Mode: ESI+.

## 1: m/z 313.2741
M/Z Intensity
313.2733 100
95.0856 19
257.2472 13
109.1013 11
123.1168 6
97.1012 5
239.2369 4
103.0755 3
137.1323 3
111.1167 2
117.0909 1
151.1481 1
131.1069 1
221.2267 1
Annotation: The ion is C19H37O3+. Class: Glycerolipids. It comes off at 3856 s.
Peak formulas, by exact mass: m/z 95.0856 C7H11+; m/z 97.1012 C7H13+; m/z 103.0755 C5H11O2+; m/z 109.1013 C8H13+; m/z 111.1167 C8H15+; m/z 117.0909 C6H13O2+; m/z 123.1168 C9H15+; m/z 131.1069 C7H15O2+; m/z 137.1323 C10H17+; m/z 151.1481 C11H19+; m/z 221.2267 C16H29+ loss of C3H8O3; m/z 239.2369 C16H31O+ loss of C3H6O2; m/z 257.2472 C16H33O2+ loss of C3H4O; m/z 313.2733 precursor

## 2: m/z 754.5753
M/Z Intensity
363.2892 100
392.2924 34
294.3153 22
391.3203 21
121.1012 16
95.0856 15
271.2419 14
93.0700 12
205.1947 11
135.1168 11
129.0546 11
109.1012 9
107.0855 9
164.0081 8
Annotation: The ion is C43H81NO7P+. Class: Glycerophospholipids. It comes off at 3549 s.
Peak formulas, by exact mass: m/z 93.0700 C7H9+; m/z 95.0856 C7H11+; m/z 107.0855 C8H11+; m/z 109.1012 C8H13+; m/z 121.1012 C9H13+; m/z 129.0546 C6H9O3+; m/z 135.1168 C10H15+; m/z 205.1947 C15H25+; m/z 271.2419 C20H31+; m/z 294.3153 C20H40N+; m/z 363.2892 C23H39O3+; m/z 391.3203 C25H43O3+; m/z 392.2924 C20H43NO4P+

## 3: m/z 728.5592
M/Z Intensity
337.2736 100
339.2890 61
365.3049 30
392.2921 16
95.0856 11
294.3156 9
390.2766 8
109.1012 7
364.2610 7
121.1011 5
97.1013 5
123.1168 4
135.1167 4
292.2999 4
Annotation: Likely formula C41H78NO7P ([M+H]+, ion C41H79NO7P+). Class: Glycerophospholipids. It comes off at 3459 s.
Peak formulas, by exact mass: m/z 95.0856 C7H11+; m/z 97.1013 C7H13+; m/z 109.1012 C8H13+; m/z 121.1011 C9H13+; m/z 123.1168 C9H15+; m/z 135.1167 C10H15+; m/z 294.3156 C20H40N+; m/z 337.2736 C21H37O3+; m/z 339.2890 C21H39O3+; m/z 364.2610 C18H39NO4P+; m/z 365.3049 C23H41O3+; m/z 390.2766 C20H41NO4P+; m/z 392.2921 C20H43NO4P+

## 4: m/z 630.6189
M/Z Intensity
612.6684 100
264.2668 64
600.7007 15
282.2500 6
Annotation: Cer 18:1;O2/24:1, C42H81NO3, [M+H-H2O]+; ceramide by its class-specific fragments. Double-bond positions are not determined. It comes off at 3753 s.

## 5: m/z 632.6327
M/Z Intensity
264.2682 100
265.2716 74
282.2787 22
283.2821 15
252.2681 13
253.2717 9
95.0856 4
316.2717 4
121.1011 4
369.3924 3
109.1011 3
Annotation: Fragments are those of a ceramide. Mass fits Cer 18:1;O2/24:0, C42H83NO3, as [M+H-H2O]+. It comes off at 3738 s.
Peak formulas, by exact mass: m/z 95.0856 C7H11+; m/z 252.2681 C17H34N+; m/z 264.2682 C18H34N+; m/z 282.2787 C18H36NO+

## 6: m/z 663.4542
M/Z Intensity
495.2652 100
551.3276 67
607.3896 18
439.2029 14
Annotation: Level 2: Tris(2,4-di-tert-butylphenyl)phosphate | C42H63O4P | [M+H]+ | CC(C)(C)c1ccc(OP(=O)(Oc2ccc(C(C)(C)C)cc2C(C)(C)C)Oc2ccc(C(C)(C)C)cc2C(C)(C)C)c(C(C)(C)C)c1. Class: Organic acids and derivatives > Organic phosphoric acids and derivatives. It comes off at 3987 s.
Peak formulas, by exact mass: m/z 439.2029 C26H32O4P+; m/z 495.2652 C30H40O4P+; m/z 551.3276 C34H48O4P+; m/z 607.3896 C38H56O4P+ loss of C4H8

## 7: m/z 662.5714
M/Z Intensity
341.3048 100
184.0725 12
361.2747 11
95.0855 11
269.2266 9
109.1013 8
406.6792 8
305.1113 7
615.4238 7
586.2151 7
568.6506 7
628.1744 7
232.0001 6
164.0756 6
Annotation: Tentative composition C41H76NO5+. It comes off at 3606 s.
Peak formulas, by exact mass: m/z 95.0855 C7H11+; m/z 109.1013 C8H13+; m/z 184.0725 C9H12O4+•; m/z 269.2266 C20H29+; m/z 341.3048 C21H41O3+; m/z 361.2747 C23H37O3+

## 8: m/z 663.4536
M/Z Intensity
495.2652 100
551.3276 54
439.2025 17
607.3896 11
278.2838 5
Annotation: Putatively Tris(2,4-di-tert-butylphenyl)phosphate (C42H63O4P, [M+H]+): CC(C)(C)c1ccc(OP(=O)(Oc2ccc(C(C)(C)C)cc2C(C)(C)C)Oc2ccc(C(C)(C)C)cc2C(C)(C)C)c(C(C)(C)C)c1. (Organic acids and derivatives / Organic phosphoric acids and derivatives). It comes off at 3865 s.
Peak formulas, by exact mass: m/z 439.2025 C26H32O4P+; m/z 495.2652 C30H40O4P+; m/z 551.3276 C34H48O4P+; m/z 607.3896 C38H56O4P+ loss of C4H8

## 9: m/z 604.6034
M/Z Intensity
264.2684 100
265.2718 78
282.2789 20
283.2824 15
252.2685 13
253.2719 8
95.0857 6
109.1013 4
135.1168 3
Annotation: The ion is C40H78NO2+. Class: Sphingolipids. It comes off at 3763 s.
Peak formulas, by exact mass: m/z 95.0857 C7H11+; m/z 252.2685 C17H34N+; m/z 264.2684 C18H34N+; m/z 282.2789 C18H36NO+

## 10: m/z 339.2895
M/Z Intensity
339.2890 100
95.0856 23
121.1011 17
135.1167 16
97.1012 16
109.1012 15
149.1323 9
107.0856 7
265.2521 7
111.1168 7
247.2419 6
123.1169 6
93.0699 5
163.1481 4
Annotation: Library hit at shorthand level: MG 18:1 | C21H40O4 | [M+H-H2O]+. Double-bond position and branching are not determined. Compound class: monoacylglycerol. It comes off at 3742 s.
Peak formulas, by exact mass: m/z 93.0699 C7H9+; m/z 95.0856 C7H11+; m/z 97.1012 C7H13+; m/z 107.0856 C8H11+; m/z 109.1012 C8H13+; m/z 111.1168 C8H15+; m/z 121.1011 C9H13+; m/z 123.1169 C9H15+; m/z 135.1167 C10H15+; m/z 149.1323 C11H17+; m/z 163.1481 C12H19+; m/z 247.2419 C18H31+ loss of C3H8O3; m/z 265.2521 C18H33O+ loss of C3H6O2; m/z 339.2890 precursor

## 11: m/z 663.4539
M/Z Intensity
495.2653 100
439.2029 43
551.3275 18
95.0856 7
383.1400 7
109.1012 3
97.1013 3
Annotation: Level 2: Tris(2,4-di-tert-butylphenyl)phosphate | C42H63O4P | [M+H]+ | CC(C)(C)c1ccc(OP(=O)(Oc2ccc(C(C)(C)C)cc2C(C)(C)C)Oc2ccc(C(C)(C)C)cc2C(C)(C)C)c(C(C)(C)C)c1. Compound class: Organic acids and derivatives / Organic phosphoric acids and derivatives. It comes off at 3799 s.
Peak formulas, by exact mass: m/z 383.1400 C22H24O4P+; m/z 439.2029 C26H32O4P+; m/z 495.2653 C30H40O4P+; m/z 551.3275 C34H48O4P+

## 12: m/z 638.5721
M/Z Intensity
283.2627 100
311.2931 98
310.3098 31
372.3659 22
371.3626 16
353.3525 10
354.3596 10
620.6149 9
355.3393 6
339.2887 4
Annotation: The ion is C39H76NO5+. Class: Glycerolipids. It comes off at 3599 s.
Peak formulas, by exact mass: m/z 283.2627 C18H35O2+; m/z 310.3098 C20H40NO+; m/z 311.2931 C20H39O2+

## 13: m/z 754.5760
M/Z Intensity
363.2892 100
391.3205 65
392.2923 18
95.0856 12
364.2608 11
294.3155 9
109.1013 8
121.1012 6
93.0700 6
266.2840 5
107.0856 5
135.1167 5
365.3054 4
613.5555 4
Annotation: The ion is C43H81NO7P+. Class: Glycerophospholipids. It comes off at 3486 s.
Peak formulas, by exact mass: m/z 93.0700 C7H9+; m/z 95.0856 C7H11+; m/z 107.0856 C8H11+; m/z 109.1013 C8H13+; m/z 121.1012 C9H13+; m/z 135.1167 C10H15+; m/z 266.2840 C18H36N+; m/z 294.3155 C20H40N+; m/z 363.2892 C23H39O3+; m/z 364.2608 C18H39NO4P+; m/z 365.3054 C23H41O3+; m/z 391.3205 C25H43O3+; m/z 392.2923 C20H43NO4P+

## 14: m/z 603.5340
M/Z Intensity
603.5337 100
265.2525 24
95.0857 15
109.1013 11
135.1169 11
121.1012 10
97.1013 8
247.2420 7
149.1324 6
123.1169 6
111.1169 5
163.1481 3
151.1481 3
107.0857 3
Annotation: Likely formula C39H72O5 ([M+H-H2O]+, ion C39H71O4+). Class: Glycerolipids. It comes off at 3946 s.
Peak formulas, by exact mass: m/z 95.0857 C7H11+; m/z 97.1013 C7H13+; m/z 107.0857 C8H11+; m/z 109.1013 C8H13+; m/z 111.1169 C8H15+; m/z 121.1012 C9H13+; m/z 123.1169 C9H15+; m/z 135.1169 C10H15+; m/z 149.1324 C11H17+; m/z 151.1481 C11H19+; m/z 163.1481 C12H19+; m/z 247.2420 C18H31+; m/z 265.2525 C18H33O+; m/z 603.5337 precursor

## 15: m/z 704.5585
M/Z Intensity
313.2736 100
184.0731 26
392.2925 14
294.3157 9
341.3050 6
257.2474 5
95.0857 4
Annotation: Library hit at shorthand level: PE O-34:1 | C39H78NO7P | [M+H]+. Only the total of carbons and double bonds is known. Compound class: ether phosphatidylethanolamine. It comes off at 3541 s.
Peak formulas, by exact mass: m/z 95.0857 C7H11+; m/z 184.0731 C5H15NO4P+; m/z 257.2474 C16H33O2+; m/z 294.3157 C20H40N+; m/z 313.2736 C19H37O3+; m/z 341.3050 C21H41O3+; m/z 392.2925 C20H43NO4P+

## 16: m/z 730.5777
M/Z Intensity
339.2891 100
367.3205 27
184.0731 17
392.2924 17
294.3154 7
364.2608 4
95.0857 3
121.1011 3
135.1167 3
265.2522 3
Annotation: The ion is C41H81NO7P+. Class: Glycerophospholipids. It comes off at 3669 s.
Peak formulas, by exact mass: m/z 184.0731 C5H15NO4P+; m/z 294.3154 C20H40N+; m/z 339.2891 C21H39O3+; m/z 364.2608 C18H39NO4P+; m/z 367.3205 C23H43O3+; m/z 392.2924 C20H43NO4P+

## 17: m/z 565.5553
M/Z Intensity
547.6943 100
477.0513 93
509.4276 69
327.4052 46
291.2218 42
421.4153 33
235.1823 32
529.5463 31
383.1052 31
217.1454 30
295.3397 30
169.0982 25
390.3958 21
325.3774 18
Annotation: No annotation. It comes off at 3599 s.

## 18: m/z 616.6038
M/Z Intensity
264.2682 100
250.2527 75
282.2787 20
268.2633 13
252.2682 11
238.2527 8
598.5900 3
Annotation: Level 3: Cer 41:2;O2 | C41H79NO3 | [M+H-H2O]+. It comes off at 3695 s.
Peak formulas, by exact mass: m/z 238.2527 C16H32N+; m/z 250.2527 C17H32N+; m/z 252.2682 C17H34N+; m/z 264.2682 C18H34N+; m/z 268.2633 C17H34NO+; m/z 282.2787 C18H36NO+

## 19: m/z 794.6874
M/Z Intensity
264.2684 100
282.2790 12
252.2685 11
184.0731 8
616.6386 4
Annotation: Likely formula C48H93NO8 ([M+H-H2O]+, ion C48H92NO7+). Class: Sphingolipids. It comes off at 3741 s.
Peak formulas, by exact mass: m/z 252.2685 C17H34N+; m/z 264.2684 C18H34N+; m/z 282.2790 C18H36NO+; m/z 616.6386 C42H82NO+

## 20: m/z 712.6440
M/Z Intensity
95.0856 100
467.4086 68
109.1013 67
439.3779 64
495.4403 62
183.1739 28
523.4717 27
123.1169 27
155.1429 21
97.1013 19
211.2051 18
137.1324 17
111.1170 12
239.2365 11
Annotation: [M+NH4]+ of TG 40:0, C43H82O6 (rule-based lipid annotation). Only the total of carbons and double bonds is known. It comes off at 3994 s.
Peak formulas, by exact mass: m/z 95.0856 C7H11+; m/z 97.1013 C7H13+; m/z 109.1013 C8H13+; m/z 111.1170 C8H15+; m/z 123.1169 C9H15+; m/z 137.1324 C10H17+; m/z 155.1429 C10H19O+; m/z 183.1739 C12H23O+; m/z 211.2051 C14H27O+; m/z 239.2365 C16H31O+; m/z 439.3779 C27H51O4+; m/z 467.4086 C29H55O4+; m/z 495.4403 C31H59O4+; m/z 523.4717 C33H63O4+

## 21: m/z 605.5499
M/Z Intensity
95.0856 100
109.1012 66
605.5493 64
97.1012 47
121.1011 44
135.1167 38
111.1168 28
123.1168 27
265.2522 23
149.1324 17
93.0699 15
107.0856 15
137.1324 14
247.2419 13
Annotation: Likely formula C39H74O5 ([M+H-H2O]+, ion C39H73O4+). Class: Glycerolipids. It comes off at 3515 s.
Peak formulas, by exact mass: m/z 93.0699 C7H9+; m/z 95.0856 C7H11+; m/z 97.1012 C7H13+; m/z 107.0856 C8H11+; m/z 109.1012 C8H13+; m/z 111.1168 C8H15+; m/z 121.1011 C9H13+; m/z 123.1168 C9H15+; m/z 135.1167 C10H15+; m/z 137.1324 C10H17+; m/z 149.1324 C11H17+; m/z 247.2419 C18H31+; m/z 265.2522 C18H33O+; m/z 605.5493 precursor

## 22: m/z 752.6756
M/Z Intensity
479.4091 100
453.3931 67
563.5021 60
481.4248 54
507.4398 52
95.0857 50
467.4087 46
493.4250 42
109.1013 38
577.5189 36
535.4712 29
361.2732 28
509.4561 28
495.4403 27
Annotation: Lipid: TG 43:1 (C46H86O6, [M+NH4]+). It comes off at 4044 s.
Peak formulas, by exact mass: m/z 95.0857 C7H11+; m/z 109.1013 C8H13+; m/z 361.2732 C23H37O3+; m/z 453.3931 C28H53O4+; m/z 467.4087 C29H55O4+; m/z 479.4091 C30H55O4+; m/z 481.4248 C30H57O4+; m/z 493.4250 C31H57O4+; m/z 495.4403 C31H59O4+; m/z 507.4398 C32H59O4+; m/z 509.4561 C32H61O4+; m/z 535.4712 C34H63O4+; m/z 563.5021 C36H67O4+; m/z 577.5189 C37H69O4+

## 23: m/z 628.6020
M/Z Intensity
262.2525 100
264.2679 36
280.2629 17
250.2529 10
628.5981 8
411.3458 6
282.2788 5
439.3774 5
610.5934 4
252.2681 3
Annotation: Level 3: Cer 42:3;O2 | C42H79NO3 | [M+H-H2O]+. Sum composition; the individual chains are not resolved. It comes off at 3654 s.
Peak formulas, by exact mass: m/z 250.2529 C17H32N+; m/z 262.2525 C18H32N+; m/z 264.2679 C18H34N+; m/z 280.2629 C18H34NO+; m/z 282.2788 C18H36NO+; m/z 628.5981 precursor

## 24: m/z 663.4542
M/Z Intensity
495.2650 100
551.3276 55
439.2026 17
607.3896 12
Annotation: [M+H]+ of Tris(2,4-di-tert-butylphenyl)phosphate (C42H63O4P); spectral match. CC(C)(C)c1ccc(OP(=O)(Oc2ccc(C(C)(C)C)cc2C(C)(C)C)Oc2ccc(C(C)(C)C)cc2C(C)(C)C)c(C(C)(C)C)c1 No standard was run, so an isomer is possible. Belongs to Organic acids and derivatives / Organic phosphoric acids and derivatives. It comes off at 3924 s.
Peak formulas, by exact mass: m/z 439.2026 C26H32O4P+; m/z 495.2650 C30H40O4P+; m/z 551.3276 C34H48O4P+; m/z 607.3896 C38H56O4P+ loss of C4H8

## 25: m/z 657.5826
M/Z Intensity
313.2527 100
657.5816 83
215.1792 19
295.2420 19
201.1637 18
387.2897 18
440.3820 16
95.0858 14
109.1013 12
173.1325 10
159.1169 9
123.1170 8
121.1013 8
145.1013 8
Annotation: The ion is C43H77O4+. Class: Glycerolipids. It comes off at 3789 s.
Peak formulas, by exact mass: m/z 95.0858 C7H11+; m/z 109.1013 C8H13+; m/z 121.1013 C9H13+; m/z 123.1170 C9H15+; m/z 145.1013 C11H13+; m/z 159.1169 C12H15+; m/z 173.1325 C13H17+; m/z 201.1637 C15H21+; m/z 215.1792 C16H23+; m/z 295.2420 C22H31+; m/z 313.2527 C22H33O+; m/z 387.2897 C25H39O3+; m/z 657.5816 precursor

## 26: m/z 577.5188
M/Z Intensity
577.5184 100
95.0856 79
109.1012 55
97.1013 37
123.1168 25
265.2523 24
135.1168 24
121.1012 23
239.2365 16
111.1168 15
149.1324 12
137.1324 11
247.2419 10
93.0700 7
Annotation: The ion is C37H69O4+. Class: Glycerolipids. It comes off at 3578 s.
Peak formulas, by exact mass: m/z 93.0700 C7H9+; m/z 95.0856 C7H11+; m/z 97.1013 C7H13+; m/z 109.1012 C8H13+; m/z 111.1168 C8H15+; m/z 121.1012 C9H13+; m/z 123.1168 C9H15+; m/z 135.1168 C10H15+; m/z 137.1324 C10H17+; m/z 149.1324 C11H17+; m/z 239.2365 C16H31O+; m/z 247.2419 C18H31+; m/z 265.2523 C18H33O+; m/z 577.5184 precursor

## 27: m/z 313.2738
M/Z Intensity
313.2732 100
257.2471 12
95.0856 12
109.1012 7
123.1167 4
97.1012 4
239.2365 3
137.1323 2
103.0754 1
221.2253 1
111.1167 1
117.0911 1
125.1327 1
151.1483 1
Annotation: The ion is C19H37O3+. Class: Glycerolipids. Possibly formed in the source. It comes off at 3725 s.
Peak formulas, by exact mass: m/z 95.0856 C7H11+; m/z 97.1012 C7H13+; m/z 103.0754 C5H11O2+; m/z 109.1012 C8H13+; m/z 111.1167 C8H15+; m/z 117.0911 C6H13O2+; m/z 123.1167 C9H15+; m/z 125.1327 C9H17+; m/z 137.1323 C10H17+; m/z 151.1483 C11H19+; m/z 221.2253 C16H29+ loss of C3H8O3; m/z 239.2365 C16H31O+ loss of C3H6O2; m/z 257.2471 C16H33O2+ loss of C3H4O; m/z 313.2732 precursor

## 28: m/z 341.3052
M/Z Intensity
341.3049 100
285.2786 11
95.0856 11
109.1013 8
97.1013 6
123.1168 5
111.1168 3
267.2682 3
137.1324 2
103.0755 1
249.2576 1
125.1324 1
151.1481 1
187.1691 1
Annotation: The ion is C21H41O3+. Class: Glycerolipids. It comes off at 3850 s.
Peak formulas, by exact mass: m/z 95.0856 C7H11+; m/z 97.1013 C7H13+; m/z 103.0755 C5H11O2+; m/z 109.1013 C8H13+; m/z 111.1168 C8H15+; m/z 123.1168 C9H15+; m/z 125.1324 C9H17+; m/z 137.1324 C10H17+; m/z 151.1481 C11H19+; m/z 187.1691 C11H23O2+; m/z 249.2576 C18H33+ loss of C3H8O3; m/z 267.2682 C18H35O+ loss of C3H6O2; m/z 285.2786 C18H37O2+ loss of C3H4O; m/z 341.3049 precursor

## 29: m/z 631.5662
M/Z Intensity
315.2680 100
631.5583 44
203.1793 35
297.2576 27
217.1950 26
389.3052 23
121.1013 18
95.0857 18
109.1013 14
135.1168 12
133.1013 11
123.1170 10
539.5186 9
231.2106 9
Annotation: The ion is C41H75O4+. Class: Glycerolipids. It comes off at 3728 s.
Peak formulas, by exact mass: m/z 95.0857 C7H11+; m/z 109.1013 C8H13+; m/z 121.1013 C9H13+; m/z 123.1170 C9H15+; m/z 133.1013 C10H13+; m/z 135.1168 C10H15+; m/z 203.1793 C15H23+; m/z 217.1950 C16H25+; m/z 231.2106 C17H27+; m/z 297.2576 C22H33+; m/z 315.2680 C22H35O+; m/z 389.3052 C25H41O3+; m/z 539.5186 C38H67O+ loss of C3H8O3; m/z 631.5583 precursor

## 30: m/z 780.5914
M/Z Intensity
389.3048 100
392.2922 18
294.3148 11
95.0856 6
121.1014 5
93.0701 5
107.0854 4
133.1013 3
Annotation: The ion is C45H83NO7P+. Class: Glycerophospholipids. It comes off at 3548 s.
Peak formulas, by exact mass: m/z 93.0701 C7H9+; m/z 95.0856 C7H11+; m/z 107.0854 C8H11+; m/z 121.1014 C9H13+; m/z 294.3148 C20H40N+; m/z 389.3048 C25H41O3+; m/z 392.2922 C20H43NO4P+

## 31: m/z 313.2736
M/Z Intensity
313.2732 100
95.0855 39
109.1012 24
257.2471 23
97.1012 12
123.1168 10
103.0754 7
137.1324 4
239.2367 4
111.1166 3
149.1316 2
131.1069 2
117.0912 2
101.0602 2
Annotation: The ion is C19H37O3+. Class: Glycerolipids. It comes off at 3565 s.
Peak formulas, by exact mass: m/z 95.0855 C7H11+; m/z 97.1012 C7H13+; m/z 101.0602 C5H9O2+; m/z 103.0754 C5H11O2+; m/z 109.1012 C8H13+; m/z 111.1166 C8H15+; m/z 117.0912 C6H13O2+; m/z 123.1168 C9H15+; m/z 131.1069 C7H15O2+; m/z 137.1324 C10H17+; m/z 149.1316 C11H17+; m/z 239.2367 C16H31O+ loss of C3H6O2; m/z 257.2471 C16H33O2+ loss of C3H4O; m/z 313.2732 precursor

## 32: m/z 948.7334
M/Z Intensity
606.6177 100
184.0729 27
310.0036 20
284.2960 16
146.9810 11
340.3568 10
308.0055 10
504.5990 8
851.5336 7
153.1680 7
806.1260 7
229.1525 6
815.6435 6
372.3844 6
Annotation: Likely formula C52H101NO13 ([M+H]+, ion C52H102NO13+). Class: Sphingolipids. It comes off at 3557 s.
Peak formulas, by exact mass: m/z 184.0729 C9H12O4+•; m/z 284.2960 C18H38NO+; m/z 340.3568 C22H46NO+; m/z 372.3844 C23H50NO2+; m/z 606.6177 C40H80NO2+

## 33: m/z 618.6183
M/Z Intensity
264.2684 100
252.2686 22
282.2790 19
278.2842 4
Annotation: Head-group and chain ions give ceramide: Cer 18:1;O2/23:0, C41H81NO3, [M+H-H2O]+. It comes off at 3823 s.
Peak formulas, by exact mass: m/z 252.2686 C17H34N+; m/z 264.2684 C18H34N+; m/z 282.2790 C18H36NO+

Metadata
Source: Homo sapiens
MS platform: LTQ Orbitrap Velos
Run details: extract: MPLEx chloroform/methanol, organic phase (lipids); method: lipidomics LC-MS/MS, positive mode, C18 column, LTQ Orbitrap Velos; time: 7 h; strain: Calu-3; treatment: pandemic H1N1 influenza virus (Cal04); material: cultured lung cells, lipid extract
Data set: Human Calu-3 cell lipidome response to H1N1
